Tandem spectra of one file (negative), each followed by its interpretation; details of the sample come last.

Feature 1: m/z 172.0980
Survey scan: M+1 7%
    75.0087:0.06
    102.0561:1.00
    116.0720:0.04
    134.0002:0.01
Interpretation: Ion C8H14NO3-, likely [M-H]- of C8H15NO3; structure open. Likely class: Carboxylic acids and derivatives. (p = 0.98). Observed at 4.3 min. CE 37.
Fragment ions: 75.0087: C2H3O3- loss of C6H11N; 102.0561: C4H8NO2- loss of C4H6O

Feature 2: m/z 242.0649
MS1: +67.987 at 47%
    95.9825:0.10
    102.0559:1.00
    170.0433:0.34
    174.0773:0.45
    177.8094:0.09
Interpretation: Ion C8H13NNaO6-, likely [M-H+HCOONa]- of C7H13NO4; structure open. Another ion of the same compound would help confirm this. (p = 0.92). Observed at 3.2 min. CE 37.
Fragment ions: 102.0559: C4H8NO2- loss of C4H5NaO4; 170.0433: C5H9NNaO4- loss of C3H4O2; 174.0773: C7H12NO4- loss of CHNaO2

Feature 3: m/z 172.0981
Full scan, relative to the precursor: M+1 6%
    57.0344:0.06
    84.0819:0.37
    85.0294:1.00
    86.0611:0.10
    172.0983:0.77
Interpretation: Ion C8H14NO3-, likely [M-H]- of C8H15NO3; structure open. (p = 0.99). Observed at 2.2 min. CE 37.
Ranked candidates for C8H15NO3 [M-H]-: CC(C)(C(=O)O)N1CCOCC1, p=33%; something else, p=67%
Fragment ions: 57.0344: C3H5O- loss of C5H9NO2; 84.0819: C5H10N- loss of C3H4O3; 85.0294: C4H5O2- loss of C4H9NO; 86.0611: C4H8NO- loss of C4H6O2; 172.0983: C8H14NO3- (precursor)

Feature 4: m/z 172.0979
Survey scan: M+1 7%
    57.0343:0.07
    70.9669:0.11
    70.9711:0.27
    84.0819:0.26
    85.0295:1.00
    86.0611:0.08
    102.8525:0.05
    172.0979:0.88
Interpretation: Ion C8H14NO3-, likely [M-H]- of C8H15NO3; structure open. (p = 0.97). Observed at 3.8 min. CE 37.
Ranked candidates for C8H15NO3 [M-H]-: CC(C)(C(=O)O)N1CCOCC1, p=32%; something else, p=68%
Fragment ions: 57.0343: C3H5O- loss of C5H9NO2; 84.0819: C5H10N- loss of C3H4O3; 85.0295: C4H5O2- loss of C4H9NO; 86.0611: C4H8NO- loss of C4H6O2; 172.0979: C8H14NO3- (precursor)

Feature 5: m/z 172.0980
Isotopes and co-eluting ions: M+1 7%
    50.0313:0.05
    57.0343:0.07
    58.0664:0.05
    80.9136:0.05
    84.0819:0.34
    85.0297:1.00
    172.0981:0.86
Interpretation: Ion C8H14NO3-, likely [M-H]- of C8H15NO3; structure open. (p = 0.97). Observed at 2.6 min. CE 37.
Ranked candidates for C8H15NO3 [M-H]-: CC(C)(C(=O)O)N1CCOCC1, p=32%; something else, p=68%
Fragment ions: 57.0343: C3H5O- loss of C5H9NO2; 58.0664: C3H8N- loss of C5H6O3; 84.0819: C5H10N- loss of C3H4O3; 85.0297: C4H5O2- loss of C4H9NO; 172.0981: C8H14NO3- (precursor)

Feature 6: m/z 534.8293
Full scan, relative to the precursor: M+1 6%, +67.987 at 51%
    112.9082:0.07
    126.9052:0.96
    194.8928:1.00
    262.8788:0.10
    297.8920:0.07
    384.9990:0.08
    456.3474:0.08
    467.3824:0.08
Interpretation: No confident match or formula. Observed at 3.3 min. CE 37.

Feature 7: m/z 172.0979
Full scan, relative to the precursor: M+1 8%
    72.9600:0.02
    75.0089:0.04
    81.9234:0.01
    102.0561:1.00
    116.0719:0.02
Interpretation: Ion C8H14NO3-, likely [M-H]- of C8H15NO3; structure open. Likely class: Carboxylic acids and derivatives. (p = 0.98). Observed at 3.5 min. CE 37.
Fragment ions: 102.0561: C4H8NO2- loss of C4H6O

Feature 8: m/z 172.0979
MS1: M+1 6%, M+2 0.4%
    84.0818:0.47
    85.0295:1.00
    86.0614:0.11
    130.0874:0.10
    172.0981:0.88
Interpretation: Ion C8H14NO3-, likely [M-H]- of C8H15NO3; structure open. (p = 0.99). Observed at 4.7 min. CE 37.
Ranked candidates for C8H15NO3 [M-H]-: CC(C)(C(=O)O)N1CCOCC1, p=33%; something else, p=67%
Fragment ions: 84.0818: C5H10N- loss of C3H4O3; 85.0295: C4H5O2- loss of C4H9NO; 86.0614: C4H8NO- loss of C4H6O2; 130.0874: C6H12NO2- loss of C2H2O; 172.0981: C8H14NO3- (precursor)

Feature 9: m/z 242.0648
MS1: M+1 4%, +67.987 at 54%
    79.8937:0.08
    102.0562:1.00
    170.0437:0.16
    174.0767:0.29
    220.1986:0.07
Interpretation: Ion C8H13NNaO6-, likely [M-H+HCOONa]- of C7H13NO4; structure open. Another ion of the same compound would help confirm this. (p = 0.92). Observed at 2.7 min. CE 37.
Fragment ions: 102.0562: C4H8NO2- loss of C4H5NaO4; 170.0437: C5H9NNaO4- loss of C3H4O2; 174.0767: C7H12NO4- loss of CHNaO2

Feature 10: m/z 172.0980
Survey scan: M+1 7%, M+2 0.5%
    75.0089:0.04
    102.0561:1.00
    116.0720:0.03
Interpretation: Ion C8H14NO3-, likely [M-H]- of C8H15NO3; structure open. (p = 0.98). Observed at 4.7 min. CE 37.
Fragment ions: 102.0561: C4H8NO2- loss of C4H6O

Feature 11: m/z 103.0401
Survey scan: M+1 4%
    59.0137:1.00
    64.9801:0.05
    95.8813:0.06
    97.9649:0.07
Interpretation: Composition C4H7O3-; not identified further. (p = 1.00). Observed at 4.7 min. CE 37.
Fragment ions: 59.0137: C2H3O2- loss of C2H4O

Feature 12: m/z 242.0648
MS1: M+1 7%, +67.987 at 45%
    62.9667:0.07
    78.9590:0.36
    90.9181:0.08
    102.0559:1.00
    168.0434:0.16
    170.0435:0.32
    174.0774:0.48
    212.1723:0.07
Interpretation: Ion C8H13NNaO6-, likely [M-H+HCOONa]- of C7H13NO4; structure open. Another ion of the same compound would help confirm this. (p = 0.92). Observed at 4.0 min. CE 37.
Fragment ions: 102.0559: C4H8NO2- loss of C4H5NaO4; 168.0434: C8H8O4-•; 170.0435: C5H9NNaO4- loss of C3H4O2; 174.0774: C7H12NO4- loss of CHNaO2

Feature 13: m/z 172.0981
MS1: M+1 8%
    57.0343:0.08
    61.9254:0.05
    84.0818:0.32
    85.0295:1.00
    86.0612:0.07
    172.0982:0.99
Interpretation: Ion C8H14NO3-, likely [M-H]- of C8H15NO3; structure open. (p = 0.99). Observed at 3.0 min. CE 37.
Ranked candidates for C8H15NO3 [M-H]-: CC(C)(C(=O)O)N1CCOCC1, p=33%; something else, p=67%
Fragment ions: 57.0343: C3H5O- loss of C5H9NO2; 84.0818: C5H10N- loss of C3H4O3; 85.0295: C4H5O2- loss of C4H9NO; 86.0612: C4H8NO- loss of C4H6O2; 172.0982: C8H14NO3- (precursor)

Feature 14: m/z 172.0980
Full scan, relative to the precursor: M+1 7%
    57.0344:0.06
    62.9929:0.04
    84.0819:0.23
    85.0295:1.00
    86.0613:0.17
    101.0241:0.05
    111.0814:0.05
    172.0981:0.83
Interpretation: Ion C8H14NO3-, likely [M-H]- of C8H15NO3; structure open. (p = 0.99). Observed at 3.4 min. CE 37.
Ranked candidates for C8H15NO3 [M-H]-: CC(C)(C(=O)O)N1CCOCC1, p=33%; something else, p=67%
Fragment ions: 57.0344: C3H5O- loss of C5H9NO2; 84.0819: C5H10N- loss of C3H4O3; 85.0295: C4H5O2- loss of C4H9NO; 86.0613: C4H8NO- loss of C4H6O2; 101.0241: C4H5O3- loss of C4H9N; 111.0814: C7H11O- loss of CH3NO2; 172.0981: C8H14NO3- (precursor)

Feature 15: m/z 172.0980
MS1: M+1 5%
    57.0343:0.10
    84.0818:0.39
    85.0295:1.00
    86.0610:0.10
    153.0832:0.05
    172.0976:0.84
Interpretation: Ion C8H14NO3-, likely [M-H]- of C8H15NO3; structure open. (p = 0.99). Observed at 4.3 min. CE 37.
Ranked candidates for C8H15NO3 [M-H]-: CC(C)(C(=O)O)N1CCOCC1, p=33%; something else, p=67%
Fragment ions: 57.0343: C3H5O- loss of C5H9NO2; 84.0818: C5H10N- loss of C3H4O3; 85.0295: C4H5O2- loss of C4H9NO; 86.0610: C4H8NO- loss of C4H6O2; 172.0976: C8H14NO3- (precursor)

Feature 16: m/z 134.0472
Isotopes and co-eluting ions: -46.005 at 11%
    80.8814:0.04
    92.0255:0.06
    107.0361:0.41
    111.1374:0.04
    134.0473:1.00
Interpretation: Composition C5H4N5-; not identified further. (p = 1.00). Observed at 4.0 min. CE 37.
Fragment ions: 92.0255: C4H2N3- loss of CH2N2; 107.0361: C4H3N4- loss of HCN; 134.0473: C5H4N5- (precursor)

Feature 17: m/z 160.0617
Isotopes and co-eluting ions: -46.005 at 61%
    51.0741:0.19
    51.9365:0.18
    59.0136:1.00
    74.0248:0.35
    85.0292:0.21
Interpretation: Composition C6H10NO4-; not identified further. (p = 0.99). Observed at 4.9 min. CE 37.
Fragment ions: 59.0136: C2H3O2- loss of C4H7NO2; 74.0248: C2H4NO2- loss of C4H6O2; 85.0292: C4H5O2- loss of C2H5NO2

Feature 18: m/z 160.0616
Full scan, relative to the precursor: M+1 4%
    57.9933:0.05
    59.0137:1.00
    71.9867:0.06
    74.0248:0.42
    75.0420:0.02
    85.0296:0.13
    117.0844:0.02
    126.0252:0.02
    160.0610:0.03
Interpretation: Ion C6H10NO4-, likely [M-H]- of C6H11NO4; structure open. (p = 0.98). Observed at 1.4 min. CE 37.
Ranked candidates for C6H11NO4 [M-H]-: 4-[acetyl(hydroxy)amino]butanoic acid, CC(=O)N(O)CCCC(=O)O, p=26%; something else, p=74%
Fragment ions: 57.9933: CNO2- loss of C5H10O2; 59.0137: C2H3O2- loss of C4H7NO2; 74.0248: C2H4NO2- loss of C4H6O2; 85.0296: C4H5O2- loss of C2H5NO2; 160.0610: C6H10NO4- (precursor)

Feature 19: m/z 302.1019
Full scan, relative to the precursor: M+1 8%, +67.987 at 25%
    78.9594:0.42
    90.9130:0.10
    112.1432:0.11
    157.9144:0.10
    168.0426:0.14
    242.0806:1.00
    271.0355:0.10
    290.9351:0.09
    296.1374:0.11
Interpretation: Composition C9H21NO8P-; not identified further. Likely class: Organic phosphoric acids and derivatives. (p = 1.00). Observed at 4.3 min. CE 37.
Ranked candidates: Glycero-3-phosphocholine, C[N+](C)(C)CCOP(=O)([O-])OCC(O)CO as [M+HCOO]-, p=28%; CN(C)CCOP(=O)(O)OCC(O)CO as [M+CH3COO]-, p=9%; beta-glycerylphosphocholine, C[N+](C)(C)CCOP(=O)([O-])OC(CO)CO as [M+HCOO]-, p=5%; something else, p=58%
Fragment ions: 78.9594: O3P-; 168.0426: C4H11NO4P- loss of C5H10O4; 242.0806: C7H17NO6P- loss of C2H4O2

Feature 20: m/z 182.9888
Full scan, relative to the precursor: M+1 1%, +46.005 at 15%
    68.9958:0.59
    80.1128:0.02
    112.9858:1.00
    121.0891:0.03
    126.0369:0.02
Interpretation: Composition C3HF6O2-; not identified further. (p = 0.92). Observed at 4.3 min. CE 37.
Fragment ions: 68.9958: CF3- loss of C2HF3O2; 112.9858: C2F3O2- loss of CHF3

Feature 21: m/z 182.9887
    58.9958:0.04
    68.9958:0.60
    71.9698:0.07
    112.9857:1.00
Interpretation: Composition C3HF6O2-; not identified further. (p = 0.99). Observed at 2.6 min. CE 37.
Fragment ions: 68.9958: CF3- loss of C2HF3O2; 112.9857: C2F3O2- loss of CHF3

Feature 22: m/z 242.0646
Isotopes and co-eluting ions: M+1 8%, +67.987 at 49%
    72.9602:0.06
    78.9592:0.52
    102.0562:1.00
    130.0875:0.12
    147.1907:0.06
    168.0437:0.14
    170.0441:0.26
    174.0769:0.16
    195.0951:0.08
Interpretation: Ion C8H13NNaO6-, likely [M-H+HCOONa]- of C7H13NO4; structure open. Another ion of the same compound would help confirm this. (p = 0.92). Observed at 4.4 min. CE 37.
Fragment ions: 102.0562: C4H8NO2- loss of C4H5NaO4; 130.0875: C6H12NO2- loss of C2HNaO4; 168.0437: C8H8O4-•; 170.0441: C5H9NNaO4- loss of C3H4O2; 174.0769: C7H12NO4- loss of CHNaO2

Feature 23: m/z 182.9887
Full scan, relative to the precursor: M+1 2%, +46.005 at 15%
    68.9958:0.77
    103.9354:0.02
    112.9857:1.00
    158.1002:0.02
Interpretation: Composition C3HF6O2-; not identified further. (p = 0.98). Observed at 3.9 min. CE 37.
Fragment ions: 68.9958: CF3- loss of C2HF3O2; 112.9857: C2F3O2- loss of CHF3

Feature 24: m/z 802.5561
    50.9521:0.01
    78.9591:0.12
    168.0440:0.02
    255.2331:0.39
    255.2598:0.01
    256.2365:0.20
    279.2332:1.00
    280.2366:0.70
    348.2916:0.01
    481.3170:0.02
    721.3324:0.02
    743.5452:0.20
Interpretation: No annotation. Observed at 1.5 min. CE 37.

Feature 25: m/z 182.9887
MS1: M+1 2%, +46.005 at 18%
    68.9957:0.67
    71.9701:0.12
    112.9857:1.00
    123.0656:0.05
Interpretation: Composition C3HF6O2-; not identified further. (p = 0.96). Observed at 3.0 min. CE 37.
Fragment ions: 68.9957: CF3- loss of C2HF3O2; 112.9857: C2F3O2- loss of CHF3

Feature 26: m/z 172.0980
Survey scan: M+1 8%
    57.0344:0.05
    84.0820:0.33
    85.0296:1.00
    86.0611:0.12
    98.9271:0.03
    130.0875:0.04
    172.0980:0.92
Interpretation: Ion C8H14NO3-, likely [M-H]- of C8H15NO3; structure open. (p = 0.99). Observed at 5.1 min. CE 37.
Ranked candidates for C8H15NO3 [M-H]-: CC(C)(C(=O)O)N1CCOCC1, p=33%; something else, p=67%
Fragment ions: 57.0344: C3H5O- loss of C5H9NO2; 84.0820: C5H10N- loss of C3H4O3; 85.0296: C4H5O2- loss of C4H9NO; 86.0611: C4H8NO- loss of C4H6O2; 130.0875: C6H12NO2- loss of C2H2O; 172.0980: C8H14NO3- (precursor)

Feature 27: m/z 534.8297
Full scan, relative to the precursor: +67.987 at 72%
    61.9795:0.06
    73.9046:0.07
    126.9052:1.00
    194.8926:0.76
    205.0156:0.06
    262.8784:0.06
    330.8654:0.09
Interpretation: Unassigned. Observed at 4.2 min. CE 37.

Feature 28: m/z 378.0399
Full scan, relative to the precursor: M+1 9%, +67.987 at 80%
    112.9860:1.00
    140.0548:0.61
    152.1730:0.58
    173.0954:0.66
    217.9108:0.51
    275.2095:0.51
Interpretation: No confident match or formula. Observed at 3.7 min. CE 37.

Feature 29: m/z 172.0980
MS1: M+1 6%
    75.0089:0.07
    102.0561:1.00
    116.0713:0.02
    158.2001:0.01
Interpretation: Ion C8H14NO3-, likely [M-H]- of C8H15NO3; structure open. (p = 0.98). Observed at 3.9 min. CE 37.
Fragment ions: 75.0089: C2H3O3- loss of C6H11N; 102.0561: C4H8NO2- loss of C4H6O

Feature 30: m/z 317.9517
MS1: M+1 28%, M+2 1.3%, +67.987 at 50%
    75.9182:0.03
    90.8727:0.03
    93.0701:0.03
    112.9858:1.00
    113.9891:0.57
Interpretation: Not annotated. Observed at 2.1 min. CE 37.

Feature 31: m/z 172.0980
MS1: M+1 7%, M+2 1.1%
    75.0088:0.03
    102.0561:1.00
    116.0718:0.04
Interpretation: Ion C8H14NO3-, likely [M-H]- of C8H15NO3; structure open. (p = 0.98). Observed at 5.1 min. CE 37.
Fragment ions: 102.0561: C4H8NO2- loss of C4H6O

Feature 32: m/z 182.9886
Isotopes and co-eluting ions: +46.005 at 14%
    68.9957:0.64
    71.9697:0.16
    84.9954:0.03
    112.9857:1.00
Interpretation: Composition C3HF6O2-; not identified further. (p = 0.92). Observed at 3.4 min. CE 37.
Fragment ions: 68.9957: CF3- loss of C2HF3O2; 112.9857: C2F3O2- loss of CHF3

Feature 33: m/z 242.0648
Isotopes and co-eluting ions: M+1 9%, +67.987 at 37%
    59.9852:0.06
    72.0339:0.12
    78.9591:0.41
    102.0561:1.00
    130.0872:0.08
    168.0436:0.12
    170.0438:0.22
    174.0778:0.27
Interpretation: Ion C8H13NNaO6-, likely [M-H+HCOONa]- of C7H13NO4; structure open. Another ion of the same compound would help confirm this. (p = 0.92). Observed at 4.8 min. CE 37.
Fragment ions: 102.0561: C4H8NO2- loss of C4H5NaO4; 130.0872: C6H12NO2- loss of C2HNaO4; 168.0436: C8H8O4-•; 170.0438: C5H9NNaO4- loss of C3H4O2; 174.0778: C7H12NO4- loss of CHNaO2

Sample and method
Organism: Mus musculus
Acquired on: Thermo Q Exactive Plus Orbitrap
Preparation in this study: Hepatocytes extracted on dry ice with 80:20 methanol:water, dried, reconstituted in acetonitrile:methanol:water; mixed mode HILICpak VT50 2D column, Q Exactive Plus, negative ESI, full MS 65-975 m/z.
Study design: Primary hepatocytes from GLS2 knockout and wild-type mice were compared after a glutamine-free period and 60 min of glutamine resupply. The aim was to find metabolite features altered by GLS2 loss and to test a retention time prediction model for identifying them.
Treatment: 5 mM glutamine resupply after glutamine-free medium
Time: 60 min after glutamine
Material: primary hepatocytes
Genotype: wild type
Title: GLS2KO vs WT mouse hepatocytes
Accession: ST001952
